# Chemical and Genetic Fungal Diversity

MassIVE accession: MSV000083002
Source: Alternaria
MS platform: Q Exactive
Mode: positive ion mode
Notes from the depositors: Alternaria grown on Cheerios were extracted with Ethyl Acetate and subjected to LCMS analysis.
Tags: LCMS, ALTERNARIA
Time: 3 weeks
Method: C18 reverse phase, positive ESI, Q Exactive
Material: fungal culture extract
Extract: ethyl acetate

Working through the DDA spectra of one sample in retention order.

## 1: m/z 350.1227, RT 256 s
**intense [33-100%]** 350.1224 [precursor] 318.0961 [C16H16NO6+] 274.0703 [C14H12NO5+] 256.0597 [C14H10NO4+] 192.0650 [C10H10NO3+]
**moderate [8-33%]** 303.1364 288.0861 [C15H14NO5+] 276.0859 [C14H14NO5+] 275.0736 258.0754 [C14H12NO4+] 228.0649 [C13H10NO3+] 214.0494 [C12H8NO3+] 212.0701 [C13H10NO2+] 200.0701 [C12H10NO2+] 186.0544 [C11H8NO2+] 170.0596 [C11H8NO+] 150.0546 [C8H8NO2+] 146.0596 [C9H8NO+] 132.0441 [C8H6NO+] 99.0438 [C5H7O2+] 81.0333 [C5H5O+]
**faint [0-8%]** 319.0990 306.0964 [C15H16NO6+] 230.0803 [C13H12NO3+] 216.0649 [C12H10NO3+] 188.0703 [C11H10NO2+] 174.0546 [C10H8NO2+] 120.0440 [C7H6NO+]
Assignment: Likely formula C17H19NO7 ([M+H]+, ion C17H20NO7+).

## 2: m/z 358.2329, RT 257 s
**intense [33-100%]** 252.1589 [C14H22NO3+]
**moderate [8-33%]** 341.2062 [C17H29N2O5+] 270.1695 [C14H24NO4+] 257.1126 [C11H17N2O5+] 253.1623 224.1640 [C13H22NO2+] 142.0860 [C7H12NO2+] 141.0655 [C6H9N2O2+] 140.0703 [C7H10NO2+] 115.0864 [C5H11N2O+] 111.0802 [C7H11O+] 83.0853 [C6H11+]
**faint [0-8%]** 342.2098 323.1961 258.1160 229.1179 [C10H17N2O4+] 187.0710 [C7H11N2O4+] 186.0758 [C8H12NO4+] 181.1220 [C11H17O2+] 161.0918 153.1271 [C10H17O+] 143.0810 [C6H11N2O2+] 114.0911 112.0755 [C6H10NO+] 55.0545 [C4H7+]
Assignment: Likely formula C17H28N2O5 ([M+NH4]+, ion C17H32N3O5+).

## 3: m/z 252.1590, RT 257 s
**intense [33-100%]** 83.0853 [C6H11+] 55.0545 [C4H7+]
**moderate [8-33%]** 252.1589 [precursor] 224.1640 [C13H22NO2+] 181.1219 [C11H17O2+] 153.1270 [C10H17O+] 142.0860 [C7H12NO2+] 111.0802 [C7H11O+]
**faint [0-8%]** 206.1535 199.0856 139.0752 125.0959 114.0911 [C6H12NO+] 95.0853 84.0887
Assignment: The ion is C14H22NO3+.

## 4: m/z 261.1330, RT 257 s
**intense [33-100%]** 99.0803 [C6H11O+] 71.0855 [C5H11+]
**moderate [8-33%]** 127.0387 [C6H7O3+] 85.0283 [C4H5O2+] 69.0335 [C4H5O+]
**faint [0-8%]** 261.1309 [precursor] 216.0175 205.0858 183.1012 177.0907 173.0959 145.0494 109.0283 100.0836 99.0439 97.0283 [C5H5O2+] 81.0698 61.0285 [C2H5O2+]
Assignment: The ion is C12H21O6+.

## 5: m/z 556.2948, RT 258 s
**intense [33-100%]** 261.1328 [C12H21O6+] 127.0387 [C6H7O3+] 99.0803 [C6H11O+] 71.0855 [C5H11+]
**moderate [8-33%]** 243.1221 [C12H19O5+] 145.0493 [C6H9O4+] 97.0283 [C5H5O2+] 85.0283 [C4H5O2+] 69.0335 [C4H5O+]
**faint [0-8%]** 262.1363 225.1112 183.1012 [C10H15O3+] 109.0282 [C6H5O2+] 100.0837 99.0439 [C5H7O2+] 81.0334 [C5H5O+] 61.0285
Assignment: Likely formula C24H42O13 ([M+NH4]+, ion C24H46NO13+). Likely class: Saccharolipids.
Candidates for C24H42O13 [M+NH4]+, with the chance of each: CCC(C)CC(=O)OC1C(CO)OC(OC2(CO)OC(CO)C(O)C2O)C(OC(=O)CC(C)CC)C1O 0.08 | CCCCCC(=O)OC1C(O)OC(COC2OC(CO)C(OC(=O)CCCCC)C(O)C2O)C(O)C1O 0.04 | CCCCCC(=O)OCC1OC(OC2OC(COC(=O)CCCCC)C(O)C(O)C2O)C(O)C(O)C1O 0.04 | CCCCCC(=O)OC1C(O)C(O)OC(COC2OC(CO)C(O)C(OC(=O)CCCCC)C2O)C1O 0.03 | something else 0.81

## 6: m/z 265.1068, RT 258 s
**intense [33-100%]** 265.1064 [precursor] 247.0959 [C14H15O4+] 203.1062 [C13H15O2+] 139.0387 [C7H7O3+]
**moderate [8-33%]** 219.1008 [C13H15O3+] 191.1062 [C12H15O2+] 135.0437 [C8H7O2+] 83.0490 [C5H7O+]
**faint [0-8%]** 248.0995 247.1682 204.1097 188.0828 187.0750 177.0907 [C11H13O2+] 175.1113 173.0957 171.0800 163.1112 [C11H15O+] 159.0801 [C11H11O+] 143.0852 140.0421 131.0853 [C10H11+] 123.0802 109.1010 [C8H13+] 97.0646 95.0853 [C7H11+] 93.0696 81.0697 [C6H9+]
Assignment: The ion is C14H17O5+.

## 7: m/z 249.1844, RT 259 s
**intense [33-100%]** 249.1844 [precursor] 189.1634 [C14H21+] 109.1010 [C8H13+]
**moderate [8-33%]** 231.1739 [C16H23O+] 213.1637 [C16H21+] 190.1667 190.0857 189.0888 179.1063 [C11H15O2+] 147.1166 [C11H15+] 143.1064 [C8H15O2+] 135.1165 [C10H15+] 133.1009 [C10H13+] 121.1009 [C9H13+] 121.0645 [C8H9O+] 119.0853 [C9H11+] 107.0853 [C8H11+] 105.0697 [C8H9+] 95.0853 [C7H11+] 93.0697 [C7H9+] 81.0697 [C6H9+] 69.0698 [C5H9+] 67.0542 [C5H7+]
**faint [0-8%]** 193.1218 [C12H17O2+] 191.0699 161.1320 [C12H17+] 161.0958 [C11H13O+] 133.0646 [C9H9O+]
Assignment: The ion is C16H25O2+.

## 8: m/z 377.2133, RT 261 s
**intense [33-100%]** 207.0984 [C8H11N6O+] 177.0879 [C7H9N6+] 163.0723 [C6H7N6+]
**moderate [8-33%]** 283.1507 [C11H19N6O3+] 269.1351 239.1246
**faint [0-8%]** 301.1611 [C11H21N6O4+] 284.1535 253.1402 208.1018 178.0920
Assignment: [M+H]+ of C14H28N6O6; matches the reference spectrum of COCN(CO)c1nc(N(COC)COC)nc(N(COC)COC)n1.

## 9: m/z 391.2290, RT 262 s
**intense [33-100%]** 207.0985 [C8H11N6O+] 177.0879 [C7H9N6+]
**moderate [8-33%]** 283.1507
**faint [0-8%]** 284.1539 253.1404 208.1016 178.0921 149.0230
Assignment: Neutral formula C15H30N6O6 ([M+H]+); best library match Hexa(methoxymethyl)melamine, SMILES O(C)CN(COC)c1nc(N(COC)COC)nc(N(COC)COC)n1. Class: Organic nitrogen compounds > Organonitrogen compounds.

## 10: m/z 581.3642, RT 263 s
**intense [33-100%]** 581.3644 [precursor] 563.3536 [C30H52NaO8+]
**moderate [8-33%]** 545.3438
**faint [0-8%]** 564.3572 546.3474 541.1383 527.3337
Assignment: Likely formula C30H54O9 ([M+Na]+, ion C30H54NaO9+).

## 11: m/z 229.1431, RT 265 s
**intense [33-100%]** 229.1418 [precursor] 173.1170 [C9H17O3+] 109.1010 [C8H13+] 67.0542 [C5H7+]
**moderate [8-33%]** 155.1062 [C9H15O2+] 119.0853 [C9H11+] 95.0853 [C7H11+] 81.0697 [C6H9+] 57.0337 [C3H5O+]
**faint [0-8%]** 210.1580 193.1585 193.1222 175.1479 151.1479 147.1167 [C11H15+] 137.0958 [C9H13O+] 133.1008 [C10H13+] 111.0802 110.1044 107.0853 [C8H11+] 93.0698 [C7H9+] 91.0541 [C7H7+] 85.0645 [C5H9O+] 83.0854 [C6H11+] 71.0490 69.0699 [C5H9+] 59.0493 57.0701
Assignment: Likely formula C12H20O4 ([M+H]+, ion C12H21O4+).

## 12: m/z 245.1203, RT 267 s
**intense [33-100%]** 245.1195 [precursor] 227.1095 [C12H19O2S+] 181.1042 [C11H17S+]
**moderate [8-33%]** 205.0833 199.1147 [C11H19OS+] 177.1271 [C12H17O+] 167.0885 [C10H15S+] 149.1322 [C11H17+] 147.1166 [C11H15+] 135.1165 [C10H15+] 133.1009 [C10H13+] 111.0261 [C6H7S+] 109.1011 [C8H13+] 107.0854 [C8H11+] 105.0697 [C8H9+] 97.0105 [C5H5S+] 95.0853 [C7H11+] 93.0697 [C7H9+] 91.0541 [C7H7+] 81.0698 [C6H9+] 79.0541 [C6H7+] 69.0699 [C5H9+] 67.0542 [C5H7+]
**faint [0-8%]** 228.1126 159.1166 [C12H15+] 121.1010 [C9H13+] 119.0853 [C9H11+] 55.0545 [C4H7+]
Assignment: The ion is C12H21O3S+.

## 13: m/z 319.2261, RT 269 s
**intense [33-100%]** 319.2262 [precursor] 301.2153 [C20H29O2+] 277.1767 259.0595 147.1164 [C11H15+] 109.1010 [C8H13+] 107.0853 [C8H11+] 95.0853 [C7H11+] 81.0697 [C6H9+]
**moderate [8-33%]** 283.2050 [C20H27O+] 278.1794 191.1427 [C13H19O+] 173.1321 [C13H17+] 159.1165 [C12H15+] 155.1062 [C9H15O2+] 153.0179 145.1008 [C11H13+] 137.0959 [C9H13O+] 133.1010 [C10H13+] 127.1115 [C8H15O+] 125.0958 [C8H13O+] 123.0802 [C8H11O+] 121.1009 [C9H13+] 119.0853 [C9H11+] 105.0697 [C8H9+] 95.0489 [C6H7O+] 93.0697 [C7H9+] 67.0542 [C5H7+]
Assignment: The ion is C20H31O3+.

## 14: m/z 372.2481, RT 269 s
**intense [33-100%]** 266.1744 [C15H24NO3+] 125.0958 [C8H13O+] 97.1010 [C7H13+]
**moderate [8-33%]** 355.2218 [C18H31N2O5+] 284.1849 [C15H26NO4+] 267.1777 257.1127 [C11H17N2O5+] 238.1795 [C14H24NO2+] 167.1427 [C11H19O+] 161.0917 [C6H13N2O3+] 142.0859 [C7H12NO2+] 141.0654 [C6H9N2O2+] 140.0703 [C7H10NO2+] 115.0863 [C5H11N2O+]
**faint [0-8%]** 343.1143 301.2144 187.0707 [C7H11N2O4+] 170.1171 [C9H16NO2+] 165.1271 152.1066 [C9H14NO+] 147.0649 [C6H11O4+] 143.0804 [C6H11N2O2+] 123.0802 [C8H11O+] 114.0912 [C6H12NO+] 109.1010 95.0853 [C7H11+] 69.0698 [C5H9+] 55.0544 [C4H7+]
Assignment: Likely formula C18H30N2O5 ([M+NH4]+, ion C18H34N3O5+).

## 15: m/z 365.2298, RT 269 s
**intense [33-100%]** 365.2297 [precursor] 347.2205 [C21H31O4+] 329.2102 [C21H29O3+] 189.1634 [C14H21+]
**moderate [8-33%]** 348.2227 347.0542 330.2136 311.1996 [C21H27O2+] 293.1883 249.1472 [C15H21O3+] 243.1375 225.1272 221.1165 [C13H17O3+] 203.1064 [C13H15O2+] 187.1477 [C14H19+] 147.1165 [C11H15+] 145.1008 [C11H13+] 141.0543 [C7H9O3+] 133.1009 [C10H13+] 123.0437 [C7H7O2+] 121.1009 [C9H13+] 119.0853 [C9H11+] 109.1010 [C8H13+] 107.0853 [C8H11+] 105.0697 [C8H9+] 95.0853 [C7H11+] 95.0489 [C6H7O+] 81.0697 [C6H9+]
Assignment: Likely formula C21H32O5 ([M+H]+, ion C21H33O5+).

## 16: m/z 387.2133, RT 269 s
**intense [33-100%]** 387.2130 [precursor] 247.1662 [C14H24NaO2+]
**faint [0-8%]** 248.1696 163.0361
Assignment: Likely formula C21H32O5 ([M+Na]+, ion C21H32NaO5+).
Candidates for C21H32O5 [M+Na]+, with the chance of each: Talarolutin B, CC1CC(=O)C2=C(O1)OC1(C)CCC3C(C)(C)C(O)CC(O)C3(C)C1C2 0.22 | Tricycloalternarene 6a, CC(CCC(O)C(C)(C)O)C1=CCC2(C)OC3=C(CC12)C(=O)CCC3O 0.11 | Tricycloalternarene E, CC(CO)CCCC(C)C1=CCC2(C)OC3=C(CC12O)C(=O)C(O)CC3 0.11 | Tricycloalternarene 6b, CC(CCC(O)C(C)(C)O)C1=CCC2(C)OC3=C(CC12)C(=O)C(O)CC3 0.08 | something else 0.48

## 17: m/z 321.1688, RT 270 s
**intense [33-100%]** 321.1687 [precursor] 303.1582 [C18H23O4+] 285.1478 [C18H21O3+] 267.1373 [C18H19O2+] 181.1219 [C11H17O2+] 163.1113 [C11H15O+] 123.0437 [C7H7O2+]
**moderate [8-33%]** 257.1530 [C17H21O2+] 249.1268 [C18H17O+] 243.1373 [C16H19O2+] 239.1424 [C17H19O+] 225.1267 [C16H17O+] 221.1326 [C17H17+] 179.1062 [C11H15O2+] 175.1113 [C12H15O+] 161.0957 [C11H13O+] 145.1008 [C11H13+] 141.0543 [C7H9O3+] 121.1009 [C9H13+] 119.0853 [C9H11+] 95.0489 [C6H7O+]
**faint [0-8%]** 304.1615 286.1512 268.1405 193.1219 [C12H17O2+] 164.1147 133.1008 [C10H13+] 81.0333 [C5H5O+]
Assignment: Likely formula C18H24O5 ([M+H]+, ion C18H25O5+).
Candidates for C18H24O5 [M+H]+, with the chance of each: CC12CCC3C(CCC4(O)C(O)C(=O)C=CC34O)C1CCC2=O 0.04 | Tricycloalternarene L, CC(CCC(=O)O)C1=CCC2(C)OC3=C(CC12)C(=O)CCC3O 0.03 | Tricycloalternarene a, CC(CCC(=O)O)C1=CCC2(C)OC3=C(CC12)C(=O)C(O)CC3 0.03 | something else 0.90

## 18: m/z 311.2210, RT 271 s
**intense [33-100%]** 121.0282 [C7H5O2+]
**moderate [8-33%]** 293.2110 [C18H29O3+] 275.2000 [C18H27O2+] 135.1166 [C10H15+] 133.1010 [C10H13+] 125.0959 [C8H13O+] 121.1009 [C9H13+] 119.0853 [C9H11+] 109.1010 [C8H13+] 107.0854 [C8H11+] 95.0853 [C7H11+] 93.0697 [C7H9+] 81.0697 [C6H9+] 69.0698 [C5H9+] 67.0542 [C5H7+]
**faint [0-8%]** 257.1895 [C18H25O+] 173.1319 159.1165 [C12H15+] 155.0336 [C7H7O4+] 147.1165 [C11H15+] 145.1008 [C11H13+] 123.1165 [C9H15+] 123.0802 [C8H11O+] 111.0802 [C7H11O+] 105.0697 [C8H9+] 99.0803 [C6H11O+] 97.0646 [C6H9O+] 79.0540 [C6H7+]
Assignment: The ion is C18H31O4+.

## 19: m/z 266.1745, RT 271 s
**intense [33-100%]** 125.0958 [C8H13O+] 97.1010 [C7H13+]
**moderate [8-33%]** 266.1745 [precursor] 238.1797 [C14H24NO2+] 170.1171 [C9H16NO2+] 167.1427 [C11H19O+] 152.1066 [C9H14NO+] 142.0860 [C7H12NO2+] 114.0911 [C6H12NO+] 69.0698 [C5H9+] 55.0544 [C4H7+]
**faint [0-8%]** 220.1692 163.1477 140.0703 139.1115 107.0853 98.1043 95.0853 [C7H11+] 83.0853 57.0336
Assignment: The ion is C15H24NO3+. Co-elutes with 14, which gives this ion as a fragment: possibly formed in the source.

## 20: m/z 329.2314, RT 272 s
**intense [33-100%]** 177.0880 163.0723 147.1165 [C11H15+] 135.1166 [C10H15+] 133.1009 [C10H13+] 121.1009 [C9H13+] 119.0853 [C9H11+] 109.1010 [C8H13+] 107.0853 [C8H11+] 95.0853 [C7H11+] 93.0697 [C7H9+] 81.0697 [C6H9+] 67.0542 [C5H7+]
**moderate [8-33%]** 293.2133 275.2002 [C18H27O2+] 189.1633 187.1478 173.1321 [C13H17+] 167.0335 161.1321 [C12H17+] 159.1164 [C12H15+] 149.1321 [C11H17+] 145.1009 [C11H13+] 131.0853 [C10H11+] 111.0802 [C7H11O+] 105.0697 [C8H9+] 91.0540 [C7H7+] 79.0540 [C6H7+]
Assignment: The ion is C18H33O5+.

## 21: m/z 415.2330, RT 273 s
**intense [33-100%]** 312.1698 [C18H22N3O2+] 58.0653 [C3H8N+]
**moderate [8-33%]** 415.2333 [precursor] 358.2115 [C20H28N3O3+] 330.1803 [C18H24N3O3+] 302.1494 [C16H20N3O3+] 256.1802 [C16H22N3+] 238.1544 [C12H20N3O2+] 217.0967 [C12H13N2O2+] 199.1437 [C10H19N2O2+] 189.1018 [C11H13N2O+] 171.1487 [C9H19N2O+] 132.0805 [C9H10N+]
**faint [0-8%]** 327.1695 [C19H23N2O3+] 313.1732 301.1537 [C17H21N2O3+] 284.1750 [C17H22N3O+] 257.1846 210.1596 [C11H20N3O+] 188.0702 [C11H10NO2+] 143.0811 [C6H11N2O2+] 115.0863 [C5H11N2O+] 86.0962 [C5H12N+] 59.0686
Assignment: Level 2: Tentoxin | C22H30N4O4 | [M+H]+ | CC(C)CC1NC(=O)C(C)N(C)C(=O)CNC(=O)C(=Cc2ccccc2)N(C)C1=O A positional isomer or stereoisomer could give the same spectrum. Belongs to Carboxylic acids and derivatives.

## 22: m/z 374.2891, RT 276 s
**intense [33-100%]** 321.2416 [C20H33O3+] 303.2311 [C20H31O2+] 253.1791 155.1063 [C9H15O2+] 149.1322 [C11H17+] 147.1166 [C11H15+] 133.1009 [C10H13+] 109.1010 [C8H13+] 95.0854 [C7H11+] 81.0698 [C6H9+]
**moderate [8-33%]** 285.2205 [C20H29O+] 267.1782 235.1689 217.1584 193.1218 [C12H17O2+] 191.1426 [C13H19O+] 173.1320 [C13H17+] 165.1272 [C11H17O+] 137.0959 [C9H13O+] 127.1115 [C8H15O+] 125.0959 [C8H13O+] 123.1165 [C9H15+] 121.1010 [C9H13+] 119.0854 [C9H11+] 107.0854 [C8H11+] 105.0696 [C8H9+] 97.1010 [C7H13+] 93.0697 [C7H9+]
Assignment: Likely formula C20H36O5 ([M+NH4]+, ion C20H40NO5+).
